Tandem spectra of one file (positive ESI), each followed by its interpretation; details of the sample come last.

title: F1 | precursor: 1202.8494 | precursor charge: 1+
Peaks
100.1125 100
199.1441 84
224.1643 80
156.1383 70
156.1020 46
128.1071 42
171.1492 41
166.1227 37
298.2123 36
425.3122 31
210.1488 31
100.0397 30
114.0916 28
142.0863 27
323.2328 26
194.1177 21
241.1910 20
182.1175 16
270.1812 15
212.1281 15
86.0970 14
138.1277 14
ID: Likely formula C62H111N11O12 ([M+H]+, ion C62H112N11O12+). Class: Peptidomimetics. It comes off at 650 s.
Peak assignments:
- 86.0970: C5H12N+
- 100.0397: C4H6NO2+
- 100.1125: C6H14N+
- 114.0916: C6H12NO+
- 128.1071: C7H14NO+
- 138.1277: C9H16N+
- 142.0863: C7H12NO2+
- 156.1020: C8H14NO2+
- 156.1383: C9H18NO+
- 166.1227: C10H16NO+
- 171.1492: C9H19N2O+
- 182.1175: C10H16NO2+
- 194.1177: C11H16NO2+
- 199.1441: C10H19N2O2+
- 210.1488: C12H20NO2+
- 212.1281: C11H18NO3+
- 224.1643: C13H22NO2+
- 241.1910: C13H25N2O2+
- 270.1812: C13H24N3O3+
- 298.2123: C15H28N3O3+
- 323.2328: C18H31N2O3+

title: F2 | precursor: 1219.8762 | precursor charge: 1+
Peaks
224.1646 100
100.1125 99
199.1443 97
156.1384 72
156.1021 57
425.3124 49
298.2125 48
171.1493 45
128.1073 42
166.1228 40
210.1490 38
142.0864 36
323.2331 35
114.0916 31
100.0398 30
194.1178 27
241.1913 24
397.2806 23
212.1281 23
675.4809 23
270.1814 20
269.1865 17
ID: Likely formula C62H111N11O12 ([M+NH4]+, ion C62H115N12O12+). Class: Peptidomimetics. It comes off at 650 s.
Peak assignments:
- 100.0398: C4H6NO2+
- 100.1125: C6H14N+
- 114.0916: C6H12NO+
- 128.1073: C7H14NO+
- 142.0864: C7H12NO2+
- 156.1021: C8H14NO2+
- 156.1384: C9H18NO+
- 166.1228: C10H16NO+
- 171.1493: C9H19N2O+
- 194.1178: C11H16NO2+
- 199.1443: C10H19N2O2+
- 210.1490: C12H20NO2+
- 212.1281: C11H18NO3+
- 224.1646: C13H22NO2+
- 241.1913: C13H25N2O2+
- 269.1865: C14H25N2O3+
- 270.1814: C13H24N3O3+
- 298.2125: C15H28N3O3+
- 323.2331: C18H31N2O3+

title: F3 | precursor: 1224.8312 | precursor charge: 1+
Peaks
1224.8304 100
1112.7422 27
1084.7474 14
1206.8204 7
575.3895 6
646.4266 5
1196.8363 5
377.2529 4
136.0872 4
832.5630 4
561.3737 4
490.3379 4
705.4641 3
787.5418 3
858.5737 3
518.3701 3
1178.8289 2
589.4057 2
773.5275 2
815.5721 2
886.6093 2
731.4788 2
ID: Composition C62H111N11NaO12+; not identified further. It comes off at 650 s.
Peak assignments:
- 136.0872: C7H10N3+
- 1084.7474: C54H99N11NaO10+
- 1112.7422: C55H99N11NaO11+
- 1178.8289: C61H109N11NaO10+ (CH2O2 lost)
- 1196.8363: C61H111N11NaO11+ (CO lost)
- 1206.8204: C62H109N11NaO11+ (H2O lost)
- 1224.8304: precursor

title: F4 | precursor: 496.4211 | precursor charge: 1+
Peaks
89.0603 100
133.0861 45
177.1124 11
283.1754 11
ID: Likely formula C26H54O7 ([M+NH4]+, ion C26H58NO7+). Class: Organooxygen compounds. It comes off at 651 s.
Peak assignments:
- 283.1754: C12H27O7+
Possible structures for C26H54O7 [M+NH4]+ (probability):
- 3,6,9,12,15,18-Hexaoxadotriacontan-1-ol, CCCCCCCCCCCCCCOCCOCCOCCOCCOCCOCCO 30%
- CCCCCCCCCCCCC(C)OCCOCCOCCOCCOCCOCCO (in silico) 7%
- other 63%

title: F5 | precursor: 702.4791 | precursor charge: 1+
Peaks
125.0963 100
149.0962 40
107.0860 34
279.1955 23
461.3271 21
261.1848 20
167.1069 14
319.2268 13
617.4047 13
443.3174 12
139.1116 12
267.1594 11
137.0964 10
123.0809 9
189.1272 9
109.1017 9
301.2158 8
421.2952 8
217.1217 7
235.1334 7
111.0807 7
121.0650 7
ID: Likely formula C37H64O11 ([M+NH4]+, ion C37H68NO11+). Class: Fatty Acyls. It comes off at 653 s.
Peak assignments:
- 107.0860: C8H11+
- 109.1017: C8H13+
- 111.0807: C7H11O+
- 121.0650: C8H9O+
- 123.0809: C8H11O+
- 125.0963: C8H13O+
- 137.0964: C9H13O+
- 139.1116: C9H15O+
- 149.0962: C10H13O+
- 167.1069: C10H15O2+
- 189.1272: C13H17O+
- 217.1217: C14H17O2+
- 235.1334: C14H19O3+
- 261.1848: C17H25O2+
- 267.1594: C15H23O4+
- 279.1955: C17H27O3+
- 301.2158: C20H29O2+
- 319.2268: C20H31O3+
- 421.2952: C25H41O5+
- 617.4047: C36H57O8+ (CH11NO3 lost)
Possible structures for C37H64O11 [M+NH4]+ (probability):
- CCC1(C2OC(C3OC(O)(CO)C(C)CC3C)CC2C)CCC(C2(C)CCC3(CC(O)C(C)C(C(C)C(OC)C(C)C(=O)OC)O3)O2)O1 12%
- CCC1(C2OC(C3OC(CO)(OC)C(C)CC3C)CC2C)CCC(C2(C)CCC3(CC(O)C(C)C(C(C)C(OC)C(C)C(=O)O)O3)O2)O1 4%
- CCC1(C2CCC(CC)(C3OC(C4OC(O)(CO)C(C)CC4C)CC3C)O2)CCC2(CC(O)C(C)C(C(C)C(OC)C(C)C(=O)O)O2)O1 3%
- other 81%

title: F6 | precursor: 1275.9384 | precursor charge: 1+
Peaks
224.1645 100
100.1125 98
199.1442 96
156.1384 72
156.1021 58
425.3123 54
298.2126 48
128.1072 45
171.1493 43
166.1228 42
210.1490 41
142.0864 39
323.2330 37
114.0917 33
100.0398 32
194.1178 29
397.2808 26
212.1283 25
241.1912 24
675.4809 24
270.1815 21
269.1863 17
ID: Composition C66H123N12O12+; not identified further. It comes off at 655 s.
Peak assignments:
- 100.0398: C4H6NO2+
- 100.1125: C6H14N+
- 114.0917: C6H12NO+
- 128.1072: C7H14NO+
- 142.0864: C7H12NO2+
- 156.1021: C8H14NO2+
- 156.1384: C9H18NO+
- 166.1228: C10H16NO+
- 171.1493: C9H19N2O+
- 194.1178: C11H16NO2+
- 199.1442: C10H19N2O2+
- 210.1490: C12H20NO2+
- 212.1283: C11H18NO3+
- 224.1645: C13H22NO2+
- 241.1912: C13H25N2O2+
- 269.1863: C14H25N2O3+
- 270.1815: C13H24N3O3+
- 298.2126: C15H28N3O3+
- 323.2330: C18H31N2O3+

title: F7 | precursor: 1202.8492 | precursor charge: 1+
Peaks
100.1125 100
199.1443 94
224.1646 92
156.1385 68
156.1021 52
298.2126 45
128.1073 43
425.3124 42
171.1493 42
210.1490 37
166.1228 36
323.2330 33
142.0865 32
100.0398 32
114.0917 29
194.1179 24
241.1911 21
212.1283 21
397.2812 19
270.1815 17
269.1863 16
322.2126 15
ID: Composition C62H112N11O12+; not identified further. Class: Peptidomimetics. It comes off at 655 s.
Peak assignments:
- 100.0398: C4H6NO2+
- 100.1125: C6H14N+
- 114.0917: C6H12NO+
- 128.1073: C7H14NO+
- 142.0865: C7H12NO2+
- 156.1021: C8H14NO2+
- 156.1385: C9H18NO+
- 166.1228: C10H16NO+
- 171.1493: C9H19N2O+
- 194.1179: C11H16NO2+
- 199.1443: C10H19N2O2+
- 210.1490: C12H20NO2+
- 212.1283: C11H18NO3+
- 224.1646: C13H22NO2+
- 241.1911: C13H25N2O2+
- 269.1863: C14H25N2O3+
- 270.1815: C13H24N3O3+
- 298.2126: C15H28N3O3+
- 322.2126: C17H28N3O3+
- 323.2330: C18H31N2O3+

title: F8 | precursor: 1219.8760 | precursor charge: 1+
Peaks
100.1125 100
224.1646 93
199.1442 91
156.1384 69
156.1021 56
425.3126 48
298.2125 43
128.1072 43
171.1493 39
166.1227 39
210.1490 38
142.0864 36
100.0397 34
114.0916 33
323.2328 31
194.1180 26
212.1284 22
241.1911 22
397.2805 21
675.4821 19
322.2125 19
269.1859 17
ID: Likely formula C62H111N11O12 ([M+NH4]+, ion C62H115N12O12+). Class: Peptidomimetics. It comes off at 655 s.
Peak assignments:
- 100.0397: C4H6NO2+
- 100.1125: C6H14N+
- 114.0916: C6H12NO+
- 128.1072: C7H14NO+
- 142.0864: C7H12NO2+
- 156.1021: C8H14NO2+
- 156.1384: C9H18NO+
- 166.1227: C10H16NO+
- 171.1493: C9H19N2O+
- 194.1180: C11H16NO2+
- 199.1442: C10H19N2O2+
- 210.1490: C12H20NO2+
- 212.1284: C11H18NO3+
- 224.1646: C13H22NO2+
- 241.1911: C13H25N2O2+
- 269.1859: C14H25N2O3+
- 298.2125: C15H28N3O3+
- 322.2125: C17H28N3O3+
- 323.2328: C18H31N2O3+

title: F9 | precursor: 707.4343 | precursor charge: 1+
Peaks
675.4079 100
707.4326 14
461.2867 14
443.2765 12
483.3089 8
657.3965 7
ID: Likely formula C37H64O11 ([M+Na]+, ion C37H64NaO11+). Class: Fatty Acyls. It comes off at 656 s.
Peak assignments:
- 443.2765: C25H40NaO5+
- 483.3089: C28H44NaO5+
- 675.4079: C36H60NaO10+ (CH4O lost)
- 707.4326: precursor
Possible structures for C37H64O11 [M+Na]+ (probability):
- CCC1(C2OC(C3OC(CO)(OC)C(C)CC3C)CC2C)CCC(C2(C)CCC3(CC(O)C(C)C(C(C)C(OC)C(C)C(=O)O)O3)O2)O1 30%
- CCC1(C2OC(C3OC(O)(CO)C(C)CC3C)CC2C)CCC(C2(C)CCC3(CC(O)C(C)C(C(C)C(OC)C(C)C(=O)OC)O3)O2)O1 10%
- CCC1(C2CCC(CC)(C3OC(C4OC(O)(CO)C(C)CC4C)CC3C)O2)CCC2(CC(O)C(C)C(C(C)C(OC)C(C)C(=O)O)O2)O1 5%
- CCC1(C2OC(C3OC(O)(CO)C(C)CC3C)CC2C)CCC(C2(C)CCC3(CC(OC)C(C)C(C(C)C(OC)C(C)C(=O)O)O3)O2)O1 5%
- other 50%

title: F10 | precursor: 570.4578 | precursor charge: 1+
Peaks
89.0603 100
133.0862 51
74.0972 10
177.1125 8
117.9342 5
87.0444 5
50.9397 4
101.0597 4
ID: Likely formula C29H60O9 ([M+NH4]+, ion C29H64NO9+). Class: Organooxygen compounds. It comes off at 658 s.
Peak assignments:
- 87.0444: C4H7O2+
- 89.0603: C4H9O2+
- 101.0597: C5H9O2+
- 133.0862: C6H13O3+
- 177.1125: C8H17O4+
Possible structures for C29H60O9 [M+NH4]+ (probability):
- CCCCCCCCCCCC(C)OCCOCCOCCOCCOCCOCCOCCOCCO 26%
- CCCCCCCCCCCCCOCCOCCOCCOCCOCCOCCOCCOCCO 14%
- CCCCCCCCCCC(CC)OCCOCCOCCOCCOCCOCCOCCOCCO (in silico) 4%
- CCCCCCC(CCCCCC)OCCOCCOCCOCCOCCOCCOCCOCCO (in silico) 3%
- other 53%

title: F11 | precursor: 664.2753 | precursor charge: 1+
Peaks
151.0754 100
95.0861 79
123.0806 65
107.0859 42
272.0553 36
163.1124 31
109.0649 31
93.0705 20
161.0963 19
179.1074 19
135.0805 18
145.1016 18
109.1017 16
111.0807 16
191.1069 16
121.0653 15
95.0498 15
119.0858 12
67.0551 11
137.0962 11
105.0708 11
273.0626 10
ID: Composition C36H42NO11+; not identified further. It comes off at 660 s.
Peak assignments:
- 67.0551: C5H7+
- 93.0705: C7H9+
- 95.0498: C6H7O+
- 95.0861: C7H11+
- 105.0708: C8H9+
- 107.0859: C8H11+
- 109.0649: C7H9O+
- 109.1017: C8H13+
- 111.0807: C7H11O+
- 119.0858: C9H11+
- 121.0653: C8H9O+
- 123.0806: C8H11O+
- 135.0805: C9H11O+
- 137.0962: C9H13O+
- 145.1016: C11H13+
- 151.0754: C9H11O2+
- 161.0963: C11H13O+
- 163.1124: C11H15O+
- 179.1074: C11H15O2+
- 191.1069: C12H15O2+
- 272.0553: C14H10NO5+

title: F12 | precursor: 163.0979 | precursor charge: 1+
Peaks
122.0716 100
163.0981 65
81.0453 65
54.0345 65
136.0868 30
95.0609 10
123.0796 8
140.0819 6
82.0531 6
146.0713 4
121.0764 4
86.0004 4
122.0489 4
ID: Composition C8H11N4+; not identified further. It comes off at 660 s.
Peak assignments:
- 54.0345: C3H4N+
- 81.0453: C4H5N2+ (C4H6N2 lost)
- 95.0609: C5H7N2+ (C3H4N2 lost)
- 121.0764: C7H9N2+ (CH2N2 lost)
- 122.0716: C6H8N3+ (C2H3N lost)
- 136.0868: C7H10N3+ (HCN lost)
- 146.0713: C8H8N3+ (NH3 lost)
- 163.0981: precursor

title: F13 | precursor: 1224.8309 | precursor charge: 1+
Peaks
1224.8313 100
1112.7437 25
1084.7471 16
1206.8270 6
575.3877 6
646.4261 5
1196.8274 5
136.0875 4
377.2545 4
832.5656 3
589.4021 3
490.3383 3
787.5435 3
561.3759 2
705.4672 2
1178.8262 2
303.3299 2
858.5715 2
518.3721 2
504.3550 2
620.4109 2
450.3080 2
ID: Likely formula C62H111N11O12 ([M+Na]+, ion C62H111N11NaO12+). It comes off at 662 s.
Peak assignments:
- 136.0875: C7H10N3+
- 1084.7471: C54H99N11NaO10+
- 1178.8262: C61H109N11NaO10+ (CH2O2 lost)
- 1224.8313: precursor

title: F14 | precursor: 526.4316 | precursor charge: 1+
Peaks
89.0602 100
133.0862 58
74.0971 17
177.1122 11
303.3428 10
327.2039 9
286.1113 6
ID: Likely formula C27H56O8 ([M+NH4]+, ion C27H60NO8+). Class: Organooxygen compounds. It comes off at 662 s.
Possible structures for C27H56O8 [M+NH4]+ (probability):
- CCCCCCCCCCCCCOCCOCCOCCOCCOCCOCCOCCO 19%
- CCCCCCCCCCCC(C)OCCOCCOCCOCCOCCOCCOCCO (in silico) 10%
- other 71%

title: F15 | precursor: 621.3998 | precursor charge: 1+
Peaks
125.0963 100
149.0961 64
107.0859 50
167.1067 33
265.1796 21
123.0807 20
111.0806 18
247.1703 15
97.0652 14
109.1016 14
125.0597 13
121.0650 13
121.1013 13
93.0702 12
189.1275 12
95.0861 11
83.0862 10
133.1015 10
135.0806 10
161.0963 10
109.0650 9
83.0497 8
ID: Composition C35H57O9+; not identified further. It comes off at 664 s.
Peak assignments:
- 83.0497: C5H7O+
- 83.0862: C6H11+
- 93.0702: C7H9+
- 95.0861: C7H11+
- 97.0652: C6H9O+
- 107.0859: C8H11+
- 109.0650: C7H9O+
- 109.1016: C8H13+
- 111.0806: C7H11O+
- 121.0650: C8H9O+
- 121.1013: C9H13+
- 123.0807: C8H11O+
- 125.0597: C7H9O2+
- 125.0963: C8H13O+
- 133.1015: C10H13+
- 135.0806: C9H11O+
- 149.0961: C10H13O+
- 161.0963: C11H13O+
- 167.1067: C10H15O2+
- 189.1275: C13H17O+
- 247.1703: C16H23O2+
- 265.1796: C16H25O3+

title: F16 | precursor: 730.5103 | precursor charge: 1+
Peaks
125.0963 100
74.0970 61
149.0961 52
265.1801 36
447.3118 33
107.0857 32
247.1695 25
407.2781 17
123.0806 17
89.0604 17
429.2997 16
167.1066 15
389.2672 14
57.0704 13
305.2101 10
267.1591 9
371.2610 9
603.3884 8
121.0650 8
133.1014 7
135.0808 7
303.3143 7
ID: Composition C39H72NO11+; not identified further. It comes off at 665 s.
Peak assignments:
- 57.0704: C4H9+
- 107.0857: C8H11+
- 121.0650: C8H9O+
- 123.0806: C8H11O+
- 125.0963: C8H13O+
- 133.1014: C10H13+
- 135.0808: C9H11O+
- 149.0961: C10H13O+
- 167.1066: C10H15O2+
- 247.1695: C16H23O2+
- 265.1801: C16H25O3+
- 267.1591: C15H23O4+

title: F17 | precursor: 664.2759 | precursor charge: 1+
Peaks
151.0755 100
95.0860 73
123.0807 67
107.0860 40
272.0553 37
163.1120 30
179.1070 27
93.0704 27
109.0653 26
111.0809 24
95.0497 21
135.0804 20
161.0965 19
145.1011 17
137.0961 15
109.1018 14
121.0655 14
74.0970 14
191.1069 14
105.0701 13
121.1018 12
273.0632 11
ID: Composition C36H42NO11+; not identified further. It comes off at 665 s.
Peak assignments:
- 74.0970: C4H12N+
- 93.0704: C7H9+
- 95.0497: C6H7O+
- 95.0860: C7H11+
- 105.0701: C8H9+
- 107.0860: C8H11+
- 109.0653: C7H9O+
- 109.1018: C8H13+
- 111.0809: C7H11O+
- 121.0655: C8H9O+
- 121.1018: C9H13+
- 123.0807: C8H11O+
- 135.0804: C9H11O+
- 137.0961: C9H13O+
- 145.1011: C11H13+
- 151.0755: C9H11O2+
- 161.0965: C11H13O+
- 163.1120: C11H15O+
- 179.1070: C11H15O2+
- 191.1069: C12H15O2+
- 272.0553: C14H10NO5+
- 273.0632: C14H11NO5+•

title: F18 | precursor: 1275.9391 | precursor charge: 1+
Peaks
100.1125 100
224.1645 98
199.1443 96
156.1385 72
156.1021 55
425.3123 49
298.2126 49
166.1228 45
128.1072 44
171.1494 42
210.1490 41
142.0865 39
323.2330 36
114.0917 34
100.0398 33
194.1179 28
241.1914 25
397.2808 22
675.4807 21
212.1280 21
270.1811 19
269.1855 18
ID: Composition C66H123N12O12+; not identified further. It comes off at 666 s.
Peak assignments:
- 100.0398: C4H6NO2+
- 100.1125: C6H14N+
- 114.0917: C6H12NO+
- 128.1072: C7H14NO+
- 142.0865: C7H12NO2+
- 156.1021: C8H14NO2+
- 156.1385: C9H18NO+
- 166.1228: C10H16NO+
- 171.1494: C9H19N2O+
- 194.1179: C11H16NO2+
- 199.1443: C10H19N2O2+
- 210.1490: C12H20NO2+
- 212.1280: C11H18NO3+
- 224.1645: C13H22NO2+
- 241.1914: C13H25N2O2+
- 270.1811: C13H24N3O3+
- 298.2126: C15H28N3O3+
- 323.2330: C18H31N2O3+

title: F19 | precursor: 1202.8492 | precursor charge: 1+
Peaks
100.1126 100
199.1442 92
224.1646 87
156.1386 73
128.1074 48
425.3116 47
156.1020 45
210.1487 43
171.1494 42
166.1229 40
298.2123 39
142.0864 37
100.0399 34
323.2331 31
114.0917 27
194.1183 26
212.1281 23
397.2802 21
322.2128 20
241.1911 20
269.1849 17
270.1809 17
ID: Likely formula C62H111N11O12 ([M+H]+, ion C62H112N11O12+). Class: Peptidomimetics. It comes off at 667 s.
Peak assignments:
- 100.0399: C4H6NO2+
- 100.1126: C6H14N+
- 114.0917: C6H12NO+
- 128.1074: C7H14NO+
- 142.0864: C7H12NO2+
- 156.1020: C8H14NO2+
- 156.1386: C9H18NO+
- 166.1229: C10H16NO+
- 171.1494: C9H19N2O+
- 194.1183: C11H16NO2+
- 199.1442: C10H19N2O2+
- 210.1487: C12H20NO2+
- 212.1281: C11H18NO3+
- 224.1646: C13H22NO2+
- 241.1911: C13H25N2O2+
- 269.1849: C12H23N5O2+•
- 270.1809: C13H24N3O3+
- 298.2123: C15H28N3O3+
- 322.2128: C17H28N3O3+
- 323.2331: C18H31N2O3+
- 397.2802: C19H41O8+
- 425.3116: C21H45O8+

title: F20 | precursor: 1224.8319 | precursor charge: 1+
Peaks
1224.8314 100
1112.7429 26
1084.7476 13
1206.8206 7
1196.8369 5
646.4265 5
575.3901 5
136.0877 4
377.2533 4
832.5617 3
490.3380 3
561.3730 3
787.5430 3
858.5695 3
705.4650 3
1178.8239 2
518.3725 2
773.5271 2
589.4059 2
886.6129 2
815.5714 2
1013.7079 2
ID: Likely formula C62H111N11O12 ([M+Na]+, ion C62H111N11NaO12+). It comes off at 667 s.
Peak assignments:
- 136.0877: C7H10N3+
- 1084.7476: C54H99N11NaO10+
- 1178.8239: C61H109N11NaO10+ (CH2O2 lost)
- 1196.8369: C61H111N11NaO11+ (CO lost)
- 1206.8206: C62H109N11NaO11+ (H2O lost)
- 1224.8314: precursor

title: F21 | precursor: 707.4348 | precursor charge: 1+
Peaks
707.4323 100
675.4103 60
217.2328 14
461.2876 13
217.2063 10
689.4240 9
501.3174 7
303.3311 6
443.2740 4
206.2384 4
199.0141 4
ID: Likely formula C37H64O11 ([M+Na]+, ion C37H64NaO11+). Class: Fatty Acyls. It comes off at 670 s.
Peak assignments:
- 461.2876: C25H42NaO6+
- 675.4103: C36H60NaO10+ (CH4O lost)
- 689.4240: C37H62NaO10+ (H2O lost)
- 707.4323: precursor
Possible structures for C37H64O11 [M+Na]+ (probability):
- CCC1(C2OC(C3OC(O)(CO)C(C)CC3C)CC2C)CCC(C2(C)CCC3(CC(O)C(C)C(C(C)C(OC)C(C)C(=O)OC)O3)O2)O1 12%
- CCC1(C2OC(C3OC(CO)(OC)C(C)CC3C)CC2C)CCC(C2(C)CCC3(CC(O)C(C)C(C(C)C(OC)C(C)C(=O)O)O3)O2)O1 9%
- CCC1(C2OC(C3OC(O)(CO)C(C)CC3C)CC2C)CCC(C2(C)CCC3(CC(OC)C(C)C(C(C)C(OC)C(C)C(=O)O)O3)O2)O1 7%
- Kijimicin, CCC(O)C1(C)CC(C)C(O)(C2CC(C)C(C3(C)CCC(C4CCC5(O4)OC(C(C)C(OC)C(C)C(=O)O)C(C)C(OC)C5C)O3)O2)O1 7%
- other 65%

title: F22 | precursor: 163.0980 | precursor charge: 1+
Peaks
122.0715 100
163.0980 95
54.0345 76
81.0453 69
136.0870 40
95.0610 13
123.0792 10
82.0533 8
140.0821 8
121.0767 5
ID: Composition C8H11N4+; not identified further. It comes off at 671 s.
Peak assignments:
- 54.0345: C3H4N+
- 81.0453: C4H5N2+ (C4H6N2 lost)
- 95.0610: C5H7N2+ (C3H4N2 lost)
- 121.0767: C7H9N2+ (CH2N2 lost)
- 122.0715: C6H8N3+ (C2H3N lost)
- 123.0792: C6H9N3+•
- 136.0870: C7H10N3+ (HCN lost)
- 163.0980: precursor

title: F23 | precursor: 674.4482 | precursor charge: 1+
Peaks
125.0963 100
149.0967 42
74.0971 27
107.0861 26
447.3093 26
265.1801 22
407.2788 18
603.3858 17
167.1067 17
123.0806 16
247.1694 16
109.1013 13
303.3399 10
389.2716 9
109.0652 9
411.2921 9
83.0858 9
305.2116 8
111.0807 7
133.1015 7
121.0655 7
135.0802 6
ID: Composition C35H64NO11+; not identified further. Class: Fatty Acyls. It comes off at 672 s.
Peak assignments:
- 83.0858: C6H11+
- 107.0861: C8H11+
- 109.0652: C7H9O+
- 109.1013: C8H13+
- 111.0807: C7H11O+
- 121.0655: C8H9O+
- 123.0806: C8H11O+
- 125.0963: C8H13O+
- 133.1015: C10H13+
- 135.0802: C9H11O+
- 149.0967: C10H13O+
- 167.1067: C10H15O2+
- 247.1694: C16H23O2+
- 265.1801: C16H25O3+
- 305.2116: C19H29O3+
- 407.2788: C24H39O5+

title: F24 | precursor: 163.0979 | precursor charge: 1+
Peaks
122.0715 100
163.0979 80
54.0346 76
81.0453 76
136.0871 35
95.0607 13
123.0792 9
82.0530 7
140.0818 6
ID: Composition C8H11N4+; not identified further. It comes off at 677 s.
Peak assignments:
- 54.0346: C3H4N+
- 81.0453: C4H5N2+ (C4H6N2 lost)
- 95.0607: C5H7N2+ (C3H4N2 lost)
- 122.0715: C6H8N3+ (C2H3N lost)
- 136.0871: C7H10N3+ (HCN lost)
- 163.0979: precursor

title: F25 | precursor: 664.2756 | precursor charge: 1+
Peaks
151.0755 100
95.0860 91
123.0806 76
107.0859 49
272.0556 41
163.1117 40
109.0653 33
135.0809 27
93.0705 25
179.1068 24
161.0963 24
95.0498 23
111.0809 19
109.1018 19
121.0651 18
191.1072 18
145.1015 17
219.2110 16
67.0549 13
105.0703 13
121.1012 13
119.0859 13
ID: Composition C36H42NO11+; not identified further. It comes off at 677 s.
Peak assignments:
- 67.0549: C5H7+
- 93.0705: C7H9+
- 95.0498: C6H7O+
- 95.0860: C7H11+
- 105.0703: C8H9+
- 107.0859: C8H11+
- 109.0653: C7H9O+
- 109.1018: C8H13+
- 111.0809: C7H11O+
- 119.0859: C9H11+
- 121.0651: C8H9O+
- 121.1012: C9H13+
- 123.0806: C8H11O+
- 135.0809: C9H11O+
- 145.1015: C11H13+
- 151.0755: C9H11O2+
- 161.0963: C11H13O+
- 163.1117: C11H15O+
- 179.1068: C11H15O2+
- 191.1072: C12H15O2+
- 219.2110: C16H27+
- 272.0556: C14H10NO5+

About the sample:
Acquired on: Q Exactive HF
Study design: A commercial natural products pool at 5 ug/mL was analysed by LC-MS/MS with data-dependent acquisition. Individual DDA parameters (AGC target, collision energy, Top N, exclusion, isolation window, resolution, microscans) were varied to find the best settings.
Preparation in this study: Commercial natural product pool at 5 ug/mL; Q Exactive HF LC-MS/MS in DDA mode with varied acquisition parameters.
Method: DDA, microscans 1
Material: commercial natural products pool
Dose: 5 ug/mL
Title: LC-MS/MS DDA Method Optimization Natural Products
